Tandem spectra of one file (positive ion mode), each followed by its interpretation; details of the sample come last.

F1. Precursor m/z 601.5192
strong (>30%): 95.086 [C7H11+] 109.101 [C8H13+] 601.519 [C39H69O4+ (precursor)]
medium (5-30%): 93.070 [C7H9+] 97.101 [C7H13+] 121.101 [C9H13+] 123.117 [C9H15+] 135.117 [C10H15+] 149.132 [C11H17+] 265.253 [C18H33O+]
Result: C39H69O4+; most likely C39H70O5 as [M+H-H2O]+. No structure assigned. Class: Glycerolipids. Eluted at 49.4 min.

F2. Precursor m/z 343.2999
strong (>30%): 91.054 [C7H7+] 105.070 [C8H9+] 107.049 [C7H7O+] 117.070 [C9H9+] 133.065 [C9H9O+] 143.086 [C11H11+] 283.319
medium (5-30%): 129.070 [C10H9+] 145.101 [C11H13+] 157.101 [C12H13+]
Result: Best ion formula, uncertain: C24H39O+. Eluted at 49.5 min.
Structure candidates for C24H38O [M+H]+, most likely first: 12% 1-phenyloctadec-1-en-3-one, CCCCCCCCCCCCCCCC(=O)C=Cc1ccccc1 | 3% 1-phenyloctadec-2-en-1-one, CCCCCCCCCCCCCCCC=CC(=O)c1ccccc1 (in silico) | 85% none of these

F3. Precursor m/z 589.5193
strong (>30%): 95.086 [C7H11+] 97.101 [C7H13+] 109.101 [C8H13+] 121.101 [C9H13+] 135.117 [C10H15+] 589.519 [C38H69O4+ (precursor)]
medium (5-30%): 111.117 [C8H15+] 149.133 [C11H17+] 251.237 [C17H31O+] 265.253 [C18H33O+]
Result: C38H69O4+; most likely C38H70O5 as [M+H-H2O]+. No structure assigned. Eluted at 49.6 min.

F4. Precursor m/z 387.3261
strong (>30%): 95.086 [C7H11+] 97.101 [C7H13+] 105.070 [C8H9+] 109.101 [C8H13+] 123.117 [C9H15+]
medium (5-30%): 111.117 [C8H15+] 117.070 [C9H9+] 121.065 [C8H9O+] 137.133 [C10H17+] 267.268 [C18H35O+]
Result: Composition C26H43O2+; not identified further. Eluted at 49.6 min.

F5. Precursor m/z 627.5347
strong (>30%): 93.070 [C7H9+] 95.086 [C7H11+] 107.086 [C8H11+] 109.101 [C8H13+] 121.101 [C9H13+] 627.535 [C41H71O4+ (precursor)]
medium (5-30%): 97.101 [C7H13+] 135.117 [C10H15+] 177.164 [C13H21+] 265.253 [C18H33O+]
Result: C41H71O4+; most likely C41H72O5 as [M+H-H2O]+. No structure assigned. Eluted at 50.3 min.

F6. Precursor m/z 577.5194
strong (>30%): 95.086 [C7H11+] 109.101 [C8H13+] 577.520 [C37H69O4+ (precursor)]
medium (5-30%): 97.101 [C7H13+] 111.117 [C8H15+] 121.101 [C9H13+] 123.117 [C9H15+] 135.117 [C10H15+] 239.237 [C16H31O+] 265.253 [C18H33O+]
Result: Composition C37H69O4+; not identified further. Eluted at 50.4 min.

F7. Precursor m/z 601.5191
strong (>30%): 93.070 [C7H9+] 95.086 [C7H11+] 107.086 [C8H11+] 109.101 [C8H13+] 121.101 [C9H13+] 135.117 [C10H15+]
medium (5-30%): 91.054 [C7H7+] 97.101 [C7H13+] 105.070 [C8H9+] 123.117 [C9H15+]
Result: C39H69O4+; most likely C39H70O5 as [M+H-H2O]+. No structure assigned. Eluted at 50.4 min.

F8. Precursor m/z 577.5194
strong (>30%): 95.086 [C7H11+] 577.520 [C37H69O4+ (precursor)]
medium (5-30%): 97.101 [C7H13+] 109.101 [C8H13+] 111.117 [C8H15+] 121.101 [C9H13+] 123.117 [C9H15+] 135.117 [C10H15+] 237.221 [C16H29O+] 265.253 [C18H33O+]
Result: Composition C37H69O4+; not identified further. Eluted at 51.4 min.

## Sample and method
Organism or sample type: Homo sapiens
Acquired on: LTQ Orbitrap Velos
Preparation in this study: MPLEx chloroform/methanol extraction of cells; lipid (organic) phase dried and analysed by reversed-phase LC-MS/MS on LTQ Orbitrap Velos, positive mode, HSS T3 column.
Method: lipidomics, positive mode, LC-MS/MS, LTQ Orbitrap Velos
Time: 12 h
Material: primary human airway epithelial cells
Treatment: icMERS-CoV infection
Extract: MPLEx chloroform/methanol, lipid phase
Title: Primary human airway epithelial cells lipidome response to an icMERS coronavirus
